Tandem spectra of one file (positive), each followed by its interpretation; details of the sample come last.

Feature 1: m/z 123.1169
[81.070,100] C6H9+ loss of C3H6,[123.117,63] C9H15+ (precursor),[95.086,19] C7H11+ loss of C2H4,[67.055,11] C5H7+ loss of C4H8,[57.070,8] C4H9+ loss of C5H6,[79.054,7] C6H7+ loss of C3H8,[100.024,5],[79.018,5],[82.073,3],[95.049,3],[55.055,3],[70.013,2],[82.014,2]
Assignment: Composition C9H15+; not identified further. Elutes at 3.9 min.

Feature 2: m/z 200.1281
[200.128,100] C10H18NO3+ (precursor),[95.086,60] C7H11+,[123.080,53] C8H11O+ loss of C2H7NO2,[155.107,48] C9H15O2+ loss of CH3NO,[140.107,24] C8H14NO+ loss of C2H4O2,[84.044,14] C4H6NO+,[74.097,9] C4H12N+,[144.066,7] C6H10NO3+ loss of C4H8,[81.070,7] C6H9+,[128.951,4],[168.102,4] C9H14NO2+ loss of CH4O,[155.975,4],[177.956,2],[100.076,2],[96.089,2],[97.101,1],[124.084,1],[55.055,1]
Assignment: Composition C10H18NO3+; not identified further. Elutes at 3.5 min.

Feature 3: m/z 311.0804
[311.080,100] C12H15N4O4S+ (precursor),[156.077,80] C6H10N3O2+,[156.011,69] C6H6NO2S+,[108.044,36] C6H6NO+,[245.103,19] C12H13N4O2+ loss of H2O2S,[218.023,12] C6H8N3O4S+ loss of C6H7N,[68.050,6],[92.049,6] C6H6N+,[155.069,5],[230.079,3],[173.058,3],[154.061,3] C6H8N3O2+,[157.081,3],[127.050,3] C5H7N2O2+,[157.015,2],[236.033,2]
Assignment: Neutral formula C12H14N4O4S ([M+H]+); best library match Sulfadimethoxine, SMILES COc1cc(NS(=O)(=O)c2ccc(N)cc2)nc(OC)n1. Ambiguous: Sulfadoxine (COc1ncnc(NS(=O)(=O)c2ccc(N)cc2)c1OC) fits too. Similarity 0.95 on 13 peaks. Elutes at 3.6 min.

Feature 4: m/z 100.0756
[55.055,100] C4H7+ loss of CH3NO,[100.076,87] C5H10NO+ (precursor),[83.049,86] C5H7O+ loss of NH3,[57.070,77] C4H9+ loss of HNCO,[72.081,5] C4H10N+ loss of CO,[56.058,2],[84.052,2],[53.003,2]
Assignment: Composition C5H10NO+; not identified further. Elutes at 3.3 min.

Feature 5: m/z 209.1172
[119.049,100] C8H7O+ loss of C4H10O2,[209.117,78] C12H17O3+ (precursor),[177.090,49] C11H13O2+ loss of CH4O,[153.055,49] C8H9O3+ loss of C4H8,[149.096,40] C10H13O+ loss of C2H4O2,[107.085,31] C8H11+,[203.938,31],[91.054,27] C7H7+,[135.081,23] C9H11O+ loss of C3H6O2,[151.075,23] C9H11O2+ loss of C3H6O,[121.101,22] C9H13+ loss of C3H4O3,[149.059,12] C9H9O2+ loss of C3H8O,[167.070,12] C9H11O3+ loss of C3H6,[185.929,10],[141.139,10],[84.960,9],[159.080,8] C11H11O+ loss of CH6O2,[107.049,8] C7H7O+
Assignment: Composition C12H17O3+; not identified further. Elutes at 3.4 min.

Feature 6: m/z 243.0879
[243.088,100] C12H11N4O2+ (precursor),[172.087,18] C10H10N3+ loss of C2HNO2,[216.077,15] C11H10N3O2+ loss of HCN,[200.082,5] C11H10N3O+ loss of HNCO,[198.066,3] C11H8N3O+ loss of CH3NO,[218.092,1],[174.103,1],[217.081,1]
Assignment: C12H10N4O2, seen as [M+H]+; assigned to lumichrome, Cc1cc2nc3[nH]c(=O)[nH]c(=O)c3nc2cc1C. Elutes at 3.2 min.
Ranked candidates for C12H10N4O2 [M+H]+: lumichrome, Cc1cc2nc3[nH]c(=O)[nH]c(=O)c3nc2cc1C, p=95%; none of these, p=5%

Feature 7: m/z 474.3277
[89.060,100] C4H9O2+,[133.086,61] C6H13O3+,[59.050,28] C3H7O+,[177.113,9],[147.102,7] C7H15O3+,[103.075,7] C5H11O2+,[129.102,6],[448.333,6],[207.258,5],[204.170,4],[95.933,4]
Assignment: C21H48NO10+; most likely C21H44O10 as [M+NH4]+. No structure assigned. Elutes at 3.3 min.
Ranked candidates for C21H44O10 [M+NH4]+: CCOCCOCCOCCOCCOCCOCCOCCOCCOCCOC, p=12%; none of these, p=88%

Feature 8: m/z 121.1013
[93.070,100] C7H9+ loss of C2H4,[97.008,57],[121.101,46] C9H13+ (precursor),[79.054,29] C6H7+ loss of C3H6,[105.070,20] C8H9+ loss of CH4,[91.054,18] C7H7+ loss of C2H6,[78.997,13],[84.960,12],[116.966,7],[80.945,7],[60.987,6],[55.055,6] C4H7+ loss of C5H6,[94.073,4],[53.039,4],[102.092,3],[62.929,3],[62.079,3]
Assignment: Composition C9H13+; not identified further. Elutes at 3.3 min.

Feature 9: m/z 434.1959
[159.084,100] C8H15OS+,[287.142,72] C13H23N2O3S+,[179.049,39],[162.022,31] C5H8NO3S+,[127.112,28] C8H15O+,[76.022,28] C2H6NS+,[202.126,20] C10H20NOS+,[99.080,14] C6H11O+,[359.164,10] C16H27N2O5S+ loss of C2H5NO2,[233.059,8],[130.050,7] C5H8NO3+,[84.045,7] C4H6NO+,[144.011,7] C5H6NO2S+,[71.086,5] C5H11+,[129.066,5] C5H9N2O2+,[116.017,5] C4H6NOS+,[288.146,5],[160.087,4]
Assignment: C18H32N3O7S+; most likely C18H31N3O7S as [M+H]+. No structure assigned. Elutes at 3.3 min.
Ranked candidates for C18H31N3O7S [M+H]+: CCCCCC(=O)CCSCC(NC(=O)CCC(N)C(=O)O)C(=O)NCC(=O)O (in silico), p=21%; none of these, p=79%

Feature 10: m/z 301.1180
[255.112,100] C15H15N2O2+ loss of CH2O2,[227.118,19] C14H15N2O+ loss of C2H2O3,[200.128,17],[301.117,7] C16H17N2O4+ (precursor),[283.107,6] C16H15N2O3+ loss of H2O,[227.082,6] C13H11N2O2+ loss of C3H6O2,[210.092,5] C14H12NO+ loss of C2H5NO3,[240.087,4],[70.912,4]
Assignment: C16H17N2O4+; most likely C16H16N2O4 as [M+H]+. No structure assigned. Elutes at 3.5 min.
Ranked candidates for C16H16N2O4 [M+H]+: C=CC1=C(C)C(=CC2=C(C)C(=CCC(=O)O)C(=O)N2)NC1=O (in silico), p=5%; C=CC1=C(C)C(=O)NC1=CC1=C(C)C(=CCC(=O)O)C(=O)N1 (in silico), p=5%; none of these, p=90%

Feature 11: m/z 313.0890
[313.089,100] C12H18NaO8+ (precursor),[155.032,35] C5H8NaO4+,[159.065,30] C7H11O4+,[181.048,25] C7H10NaO4+,[216.175,18],[99.044,8] C5H7O2+,[83.099,4],[56.977,3]
Assignment: C12H18NaO8+; most likely C12H18O8 as [M+Na]+. No structure assigned. Elutes at 3.6 min.
Ranked candidates for C12H18O8 [M+Na]+: COC(=O)CCC(=O)OCCOC(=O)CCC(=O)OC, p=7%; 2,3-diacetyloxypropyl 2-acetyloxypropanoate, CC(=O)OCC(COC(=O)C(C)OC(C)=O)OC(C)=O, p=6%; 2-(2-acetyloxypropanoyloxy)ethyl 2-acetyloxypropanoate, CC(=O)OC(C)C(=O)OCCOC(=O)C(C)OC(C)=O, p=5%; 2-(3-acetyloxypropanoyloxy)ethyl 3-acetyloxypropanoate, CC(=O)OCCC(=O)OCCOC(=O)CCOC(C)=O, p=3%; none of these, p=79%

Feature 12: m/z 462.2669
[126.022,100] C2H8NO3S+,[159.117,39] C12H15+,[337.252,39] C24H33O+,[161.132,30] C12H17+,[462.268,30] C26H40NO4S+ (precursor),[208.063,23] C7H14NO4S+,[185.133,23] C14H17+,[199.148,21] C15H19+,[319.242,20] C24H31+,[173.133,17] C13H17+,[209.133,14] C16H17+,[145.101,13] C11H13+,[213.164,13] C16H21+,[147.118,12] C11H15+,[105.070,7] C8H9+,[119.086,7] C9H11+,[227.144,6] C16H19O+,[81.070,6] C6H9+
Assignment: Level 3: related to the [M+H-2H2O]+ ion of taurohyocholic acid, CC(CCC(=O)NCCS(=O)(=O)O)C1CCC2C3C(O)C(O)C4CC(O)CCC4(C)C3CCC12C, with -H2O (-18.0106 Da). Ion formula C26H40NO4S+. The scaffold is a hypothesis. Elutes at 3.8 min.

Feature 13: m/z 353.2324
[111.044,100] C6H7O2+,[101.060,95] C5H9O2+,[129.055,47] C6H9O3+,[83.049,31] C5H7O+,[181.086,25] C10H13O3+,[55.055,24] C4H7+,[189.164,22] C14H21+,[317.211,21] C20H29O3+ loss of 2 H2O,[119.086,21] C9H11+,[71.086,21] C5H11+,[93.070,20] C7H9+,[157.101,17] C12H13+,[99.081,16] C6H11O+,[91.054,16] C7H7+,[173.133,13] C13H17+,[121.065,12] C8H9O+,[185.096,12] C13H13O+,[69.070,12] C5H9+
Assignment: Composition C20H33O5+; not identified further. Elutes at 3.9 min.

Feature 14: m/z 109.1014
[67.055,100] C5H7+ loss of C3H6,[109.101,97] C8H13+ (precursor),[81.070,36] C6H9+ loss of C2H4,[87.004,18],[79.054,11] C6H7+ loss of C2H6,[55.055,5] C4H7+ loss of C4H6,[77.999,4],[69.070,4],[107.085,3]
Assignment: Composition C8H13+; not identified further. Elutes at 3.1 min.

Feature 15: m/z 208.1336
[208.133,100] C12H18NO2+ (precursor),[192.102,27] C11H14NO2+ loss of CH4,[178.086,24] C10H12NO2+ loss of C2H6,[193.110,19] C11H15NO2+•,[166.123,18] C10H16NO+ loss of C2H2O,[190.122,15] C12H16NO+ loss of H2O,[206.118,8],[203.938,5],[149.060,5] C9H9O2+ loss of C3H9N,[84.960,4],[164.107,4] C10H14NO+ loss of C2H4O,[124.112,3] C8H14N+ loss of C4H4O2,[150.091,3] C9H12NO+ loss of C3H6O,[151.099,2],[185.927,2],[148.112,1] C10H14N+ loss of C2H4O2,[149.096,1] C10H13O+ loss of C2H5NO,[194.111,1]
Assignment: Composition C12H18NO2+; not identified further. Elutes at 3.1 min.

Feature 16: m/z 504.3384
[89.060,100] C4H9O2+,[133.086,70] C6H13O3+,[102.091,15],[87.044,7] C4H7O2+,[177.113,7] C8H17O4+,[70.066,7],[103.075,5] C5H11O2+,[59.050,4] C3H7O+,[72.081,4],[131.069,4],[419.034,3],[203.951,3],[86.096,3],[279.022,3],[66.087,3],[81.046,3],[55.933,2]
Assignment: C22H50NO11+; most likely C22H46O11 as [M+NH4]+. No structure assigned. Elutes at 3.2 min.
Ranked candidates for C22H46O11 [M+NH4]+: CC(O)COC(C)COCCOCCOCCOCCOCCOCCOCCOCCO (in silico), p=8%; COCCOCCOCCOCCOCCOCCOCCOCCOCCOCCOC, p=8%; COCCOCCOCCOCCOCCOCCOCCOCCOCCOCCCO, p=3%; none of these, p=81%

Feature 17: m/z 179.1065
[95.049,100] C6H7O+ loss of C5H8O,[179.107,31] C11H15O2+ (precursor),[137.096,15] C9H13O+ loss of C2H2O,[161.096,10] C11H13O+ loss of H2O,[151.112,9] C10H15O+ loss of CO,[133.101,8] C10H13+ loss of CH2O2,[155.975,5],[95.086,5] C7H11+ loss of C4H4O2,[96.052,4],[121.065,4],[93.070,2],[119.086,2],[109.065,2],[107.086,2]
Assignment: Composition C11H15O2+; not identified further. Elutes at 3.8 min.

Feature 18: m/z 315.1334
[227.118,100] C14H15N2O+ loss of C3H4O3,[255.113,57] C15H15N2O2+ loss of C2H4O2,[287.139,51] C16H19N2O3+ loss of CO,[269.128,44] C16H17N2O2+ loss of CH2O2,[297.123,36] C17H17N2O3+ loss of H2O,[253.133,13] C16H17N2O+ loss of CH2O3,[315.135,11] C17H19N2O4+ (precursor),[228.122,7],[134.060,6] C8H8NO+,[152.071,5] C8H10NO2+,[256.117,3],[241.134,3],[251.118,3],[287.171,2]
Assignment: C17H19N2O4+; most likely C17H18N2O4 as [M+H]+. No structure assigned. Class: Tetrapyrroles and derivatives. Elutes at 3.8 min.
Ranked candidates for C17H18N2O4 [M+H]+: C=CC1=C(C)C(=O)NC1=Cc1[nH]c(C=O)c(CCC(=O)O)c1C, p=23%; C=CC1=C(C)C(=Cc2[nH]c(C=O)c(CCC(=O)O)c2C)NC1=O, p=6%; none of these, p=71%

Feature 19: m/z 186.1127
[186.113,100] C9H16NO3+ (precursor),[140.108,40] C8H14NO+ loss of CH2O2,[88.022,27],[84.960,11],[123.080,10] C8H11O+ loss of CH5NO2,[97.101,9] C7H13+ loss of C2H3NO3,[141.091,9] C8H13O2+ loss of CH3NO,[95.086,8] C7H11+ loss of C2H5NO3,[55.935,8],[72.081,8] C4H10N+,[61.011,8],[163.115,7],[83.086,7] C6H11+,[57.070,6] C4H9+,[163.941,6],[146.962,5],[83.049,5] C5H7O+,[93.037,5]
Assignment: Composition C9H16NO3+; not identified further. Elutes at 3.5 min.

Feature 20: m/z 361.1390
[273.123,100] C15H17N2O3+ loss of C3H4O3,[301.118,53] C16H17N2O4+ loss of C2H4O2,[361.139,41] C18H21N2O6+ (precursor),[255.113,39] C15H15N2O2+,[283.107,35] C16H15N2O3+ loss of C2H6O3,[333.144,23] C17H21N2O5+ loss of CO,[343.128,16] C18H19N2O5+ loss of H2O,[227.118,14] C14H15N2O+,[315.134,13] C17H19N2O4+ loss of CH2O2,[274.127,10],[199.123,9] C13H15N2+,[200.094,8],[178.086,8] C10H12NO2+,[241.098,4],[213.103,4],[302.120,4],[271.107,3],[297.123,2]
Assignment: C18H21N2O6+; most likely C18H20N2O6 as [M+H]+. No structure assigned. Elutes at 3.3 min.
Ranked candidates for C18H20N2O6 [M+H]+: CC1=C(CCC(=O)O)C(=Cc2[nH]c(C=O)c(C)c2CCC(=O)O)NC1=O (in silico), p=9%; Cc1c(-c2[nH]c(C=O)c(CCC(=O)O)c2C)[nH]c(C=O)c1CCC(=O)O (in silico), p=3%; Cc1c(C=O)[nH]c(-c2[nH]c(C=O)c(C)c2CCC(=O)O)c1CCC(=O)O (in silico), p=3%; none of these, p=85%

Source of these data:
Organism or sample type: Mus musculus
Mass spectrometer: Q Exactive
Preparation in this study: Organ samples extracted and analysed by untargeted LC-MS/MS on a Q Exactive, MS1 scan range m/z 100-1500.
Run details: material: lung; sex: female
Title: ABX 3D Mouse Plates 22-28
MassIVE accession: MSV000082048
